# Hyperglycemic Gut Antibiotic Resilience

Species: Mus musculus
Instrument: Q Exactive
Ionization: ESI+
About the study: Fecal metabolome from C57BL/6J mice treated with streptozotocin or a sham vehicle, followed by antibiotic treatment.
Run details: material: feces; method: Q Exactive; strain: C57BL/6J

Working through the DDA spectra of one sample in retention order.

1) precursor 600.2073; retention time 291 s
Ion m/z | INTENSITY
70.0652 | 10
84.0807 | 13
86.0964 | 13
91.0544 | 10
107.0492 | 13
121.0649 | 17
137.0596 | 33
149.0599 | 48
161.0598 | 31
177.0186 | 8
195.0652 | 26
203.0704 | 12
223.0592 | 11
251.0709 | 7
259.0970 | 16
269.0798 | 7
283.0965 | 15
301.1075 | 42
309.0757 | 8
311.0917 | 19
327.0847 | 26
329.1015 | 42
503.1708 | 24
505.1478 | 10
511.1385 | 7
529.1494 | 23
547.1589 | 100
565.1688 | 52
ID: C30H34NO12+; most likely C30H30O12 as [M+NH4]+. No structure assigned. Estimated probability 0.91.
Fragment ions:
- 91.0544 C7H7+
- 107.0492 C7H7O+
- 121.0649 C8H9O+
- 137.0596 C8H9O2+
- 149.0599 C9H9O2+
- 161.0598 C10H9O2+
- 177.0186 C9H5O4+
- 195.0652 C10H11O4+
- 203.0704 C12H11O3+
- 223.0592 C11H11O5+
- 251.0709 C16H11O3+
- 259.0970 C15H15O4+
- 269.0798 C16H13O4+
- 283.0965 C17H15O4+
- 301.1075 C17H17O5+
- 309.0757 C18H13O5+
- 311.0917 C18H15O5+
- 329.1015 C18H17O6+
- 503.1708 C29H27O8+ loss of CH7NO4
- 505.1478 C28H25O9+ loss of C2H9NO3
- 511.1385 C30H23O8+ loss of H11NO4
- 529.1494 C30H25O9+ loss of H9NO3
- 547.1589 C30H27O10+ loss of 2 H2O + NH3
- 565.1688 C30H29O11+ loss of H2O + NH3

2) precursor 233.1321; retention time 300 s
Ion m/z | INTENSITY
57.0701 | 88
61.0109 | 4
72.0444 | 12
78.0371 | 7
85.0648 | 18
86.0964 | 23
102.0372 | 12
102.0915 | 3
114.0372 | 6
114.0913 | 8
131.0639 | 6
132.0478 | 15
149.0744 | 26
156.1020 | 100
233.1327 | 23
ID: C10H21N2O2S+; most likely C10H20N2O2S as [M+H]+. No structure assigned. Likely class: Carboxylic acids and derivatives. Estimated probability 0.99.
Fragment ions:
- 57.0701 C4H9+ loss of C6H12N2O2S
- 72.0444 C3H6NO+ loss of C7H15NOS
- 78.0371 C2H8NS+ loss of C8H13NO2
- 85.0648 C5H9O+ loss of C5H12N2OS
- 86.0964 C5H12N+ loss of C5H9NO2S
- 102.0372 C4H8NS+ loss of C6H13NO2
- 114.0372 C5H8NS+ loss of C5H13NO2
- 114.0913 C6H12NO+ loss of C4H9NOS
- 131.0639 C5H11N2S+ loss of C5H10O2
- 132.0478 C5H10NOS+ loss of C5H11NO
- 149.0744 C5H13N2OS+ loss of C5H8O
- 156.1020 C8H14NO2+ loss of C2H7NS
- 233.1327 precursor
Possible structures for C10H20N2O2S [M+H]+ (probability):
- CCC(C)C(=O)NCCC(=O)NCCS (in silico) 0.15
- not listed 0.85

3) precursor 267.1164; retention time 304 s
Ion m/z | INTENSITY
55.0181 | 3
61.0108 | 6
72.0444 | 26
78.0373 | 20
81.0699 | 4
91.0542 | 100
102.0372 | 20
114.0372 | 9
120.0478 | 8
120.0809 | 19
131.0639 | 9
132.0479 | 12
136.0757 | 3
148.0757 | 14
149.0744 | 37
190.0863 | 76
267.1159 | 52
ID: Ion formula C13H19N2O2S+; adduct and structure open. Estimated probability 1.00.
Fragment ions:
- 61.0108 C2H5S+
- 72.0444 C3H6NO+ loss of C10H13NOS
- 78.0373 C2H8NS+ loss of C11H11NO2
- 91.0542 C7H7+ loss of C6H12N2O2S
- 102.0372 C4H8NS+ loss of C9H11NO2
- 114.0372 C5H8NS+ loss of C8H11NO2
- 120.0478 C4H10NOS+ loss of C9H9NO
- 120.0809 C8H10N+ loss of C5H9NO2S
- 131.0639 C5H11N2S+ loss of C8H8O2
- 132.0479 C5H10NOS+ loss of C8H9NO
- 148.0757 C9H10NO+ loss of C4H9NOS
- 149.0744 C5H13N2OS+ loss of C8H6O
- 190.0863 C11H12NO2+ loss of C2H7NS
- 267.1159 precursor

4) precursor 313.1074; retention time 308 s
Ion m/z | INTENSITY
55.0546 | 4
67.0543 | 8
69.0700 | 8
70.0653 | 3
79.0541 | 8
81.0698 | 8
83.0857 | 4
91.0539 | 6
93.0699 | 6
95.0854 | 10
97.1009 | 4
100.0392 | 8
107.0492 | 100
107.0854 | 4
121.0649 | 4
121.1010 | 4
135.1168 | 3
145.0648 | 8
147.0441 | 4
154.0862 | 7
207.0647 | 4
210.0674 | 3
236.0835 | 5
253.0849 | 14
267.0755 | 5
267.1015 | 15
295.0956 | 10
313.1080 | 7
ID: Ion formula C18H17O5+; adduct and structure open. Estimated probability 1.00.
Fragment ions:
- 67.0543 C5H7+
- 69.0700 C5H9+
- 79.0541 C6H7+
- 81.0698 C6H9+
- 91.0539 C7H7+
- 93.0699 C7H9+
- 95.0854 C7H11+
- 107.0492 C7H7O+
- 107.0854 C8H11+
- 121.0649 C8H9O+ loss of C10H8O4
- 145.0648 C10H9O+ loss of C8H8O4
- 147.0441 C9H7O2+ loss of C9H10O3
- 207.0647 C11H11O4+ loss of C7H6O
- 253.0849 C16H13O3+ loss of C2H4O2
- 267.1015 C17H15O3+ loss of CH2O2
- 295.0956 C18H15O4+ loss of H2O
- 313.1080 precursor

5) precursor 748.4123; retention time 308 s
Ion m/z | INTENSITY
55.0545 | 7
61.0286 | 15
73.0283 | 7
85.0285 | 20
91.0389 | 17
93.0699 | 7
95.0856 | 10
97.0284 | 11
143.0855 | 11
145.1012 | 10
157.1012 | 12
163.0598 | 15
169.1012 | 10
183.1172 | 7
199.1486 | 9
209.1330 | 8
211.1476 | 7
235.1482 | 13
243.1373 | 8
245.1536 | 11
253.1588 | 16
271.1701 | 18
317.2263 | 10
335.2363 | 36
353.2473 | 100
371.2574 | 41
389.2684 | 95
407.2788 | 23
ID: C36H62NO15+; most likely C36H58O15 as [M+NH4]+. No structure assigned. Likely class: Steroids and steroid derivatives. Estimated probability 0.97.
Fragment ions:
- 55.0545 C4H7+
- 61.0286 C2H5O2+
- 73.0283 C3H5O2+
- 85.0285 C4H5O2+
- 91.0389 C3H7O3+
- 93.0699 C7H9+
- 95.0856 C7H11+
- 97.0284 C5H5O2+
- 143.0855 C11H11+
- 145.1012 C11H13+
- 157.1012 C12H13+
- 163.0598 C6H11O5+
- 169.1012 C13H13+
- 183.1172 C14H15+
- 199.1486 C15H19+
- 209.1330 C16H17+
- 211.1476 C16H19+
- 235.1482 C18H19+
- 243.1373 C16H19O2+
- 245.1536 C16H21O2+
- 253.1588 C18H21O+
- 271.1701 C18H23O2+
- 317.2263 C24H29+
- 335.2363 C24H31O+
- 353.2473 C24H33O2+
- 371.2574 C24H35O3+
- 389.2684 C24H37O4+
- 407.2788 C24H39O5+

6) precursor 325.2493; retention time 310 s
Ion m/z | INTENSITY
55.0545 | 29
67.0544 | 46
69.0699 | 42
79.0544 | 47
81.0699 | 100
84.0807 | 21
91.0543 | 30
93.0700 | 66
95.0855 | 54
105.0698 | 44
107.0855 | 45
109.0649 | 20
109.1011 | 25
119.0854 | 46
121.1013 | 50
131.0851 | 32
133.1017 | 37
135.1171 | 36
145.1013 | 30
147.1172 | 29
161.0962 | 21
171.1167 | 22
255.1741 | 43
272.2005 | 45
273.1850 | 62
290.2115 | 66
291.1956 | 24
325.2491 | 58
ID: Ion formula probably C18H33N2O3+. Estimated probability 0.59.
Fragment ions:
- 55.0545 C4H7+
- 67.0544 C5H7+
- 69.0699 C5H9+
- 79.0544 C6H7+
- 81.0699 C6H9+
- 84.0807 C5H10N+
- 91.0543 C7H7+
- 93.0700 C7H9+
- 95.0855 C7H11+
- 105.0698 C8H9+
- 107.0855 C8H11+
- 109.0649 C7H9O+
- 109.1011 C8H13+
- 119.0854 C9H11+
- 121.1013 C9H13+
- 131.0851 C10H11+ loss of C8H22N2O3
- 133.1017 C10H13+ loss of C8H20N2O3
- 135.1171 C10H15+ loss of C8H18N2O3
- 145.1013 C11H13+ loss of C7H20N2O3
- 147.1172 C11H15+ loss of C7H18N2O3
- 161.0962 C11H13O+ loss of C7H20N2O2
- 171.1167 C13H15+ loss of C5H18N2O3
- 272.2005 C18H26NO+ loss of 2 H2O + NH3
- 290.2115 C18H28NO2+ loss of H2O + NH3
- 325.2491 precursor

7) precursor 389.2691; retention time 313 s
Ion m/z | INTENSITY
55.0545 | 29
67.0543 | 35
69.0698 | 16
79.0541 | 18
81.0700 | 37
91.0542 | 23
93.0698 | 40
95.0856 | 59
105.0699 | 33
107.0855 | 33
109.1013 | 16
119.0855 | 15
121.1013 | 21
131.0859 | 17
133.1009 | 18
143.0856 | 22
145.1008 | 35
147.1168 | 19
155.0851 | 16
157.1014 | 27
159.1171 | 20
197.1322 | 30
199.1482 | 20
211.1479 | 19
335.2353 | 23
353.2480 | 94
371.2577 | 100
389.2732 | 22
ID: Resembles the [M+H-H2O]+ spectrum of cholic acid (CC(CCC(=O)O)C1CCC2C3C(O)CC4CC(O)CCC4(C)C3CC(O)C12C, m/z 391.2843); the precursor differs by -H2. Ion formula C24H37O4+. Treat the relationship as a lead only.
Fragment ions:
- 55.0545 C4H7+
- 67.0543 C5H7+
- 69.0698 C5H9+
- 79.0541 C6H7+
- 81.0700 C6H9+
- 91.0542 C7H7+
- 93.0698 C7H9+
- 95.0856 C7H11+
- 105.0699 C8H9+
- 107.0855 C8H11+
- 109.1013 C8H13+
- 119.0855 C9H11+
- 121.1013 C9H13+
- 131.0859 C10H11+
- 133.1009 C10H13+
- 143.0856 C11H11+
- 145.1008 C11H13+
- 147.1168 C11H15+
- 155.0851 C12H11+
- 157.1014 C12H13+
- 159.1171 C12H15+
- 197.1322 C15H17+ loss of C9H20O4
- 199.1482 C15H19+ loss of C9H18O4
- 211.1479 C16H19+ loss of C8H18O4
- 353.2480 C24H33O2+ loss of 2 H2O
- 371.2577 C24H35O3+ loss of H2O
- 389.2732 precursor

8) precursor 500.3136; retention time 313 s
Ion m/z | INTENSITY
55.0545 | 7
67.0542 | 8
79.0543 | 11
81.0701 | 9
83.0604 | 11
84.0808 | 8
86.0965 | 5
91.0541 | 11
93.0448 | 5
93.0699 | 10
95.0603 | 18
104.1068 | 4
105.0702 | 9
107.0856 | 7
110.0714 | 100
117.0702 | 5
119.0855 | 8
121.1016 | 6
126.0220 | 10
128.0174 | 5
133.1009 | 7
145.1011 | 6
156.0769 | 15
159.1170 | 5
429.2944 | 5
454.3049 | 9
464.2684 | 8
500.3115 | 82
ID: Ion C28H42N3O5+; neutral C28H41N3O5, RDBE 10; structure open.
Fragment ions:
- 55.0545 C4H7+
- 67.0542 C5H7+
- 79.0543 C6H7+
- 81.0701 C6H9+
- 83.0604 C4H7N2+
- 84.0808 C5H10N+
- 86.0965 C5H12N+
- 91.0541 C7H7+
- 93.0448 C5H5N2+
- 93.0699 C7H9+
- 95.0603 C5H7N2+
- 104.1068 C5H14NO+
- 105.0702 C8H9+
- 107.0856 C8H11+
- 110.0714 C5H8N3+
- 117.0702 C9H9+
- 119.0855 C9H11+
- 121.1016 C9H13+
- 133.1009 C10H13+
- 145.1011 C11H13+
- 156.0769 C6H10N3O2+
- 159.1170 C12H15+
- 454.3049 C27H40N3O3+ loss of CH2O2
- 500.3115 precursor
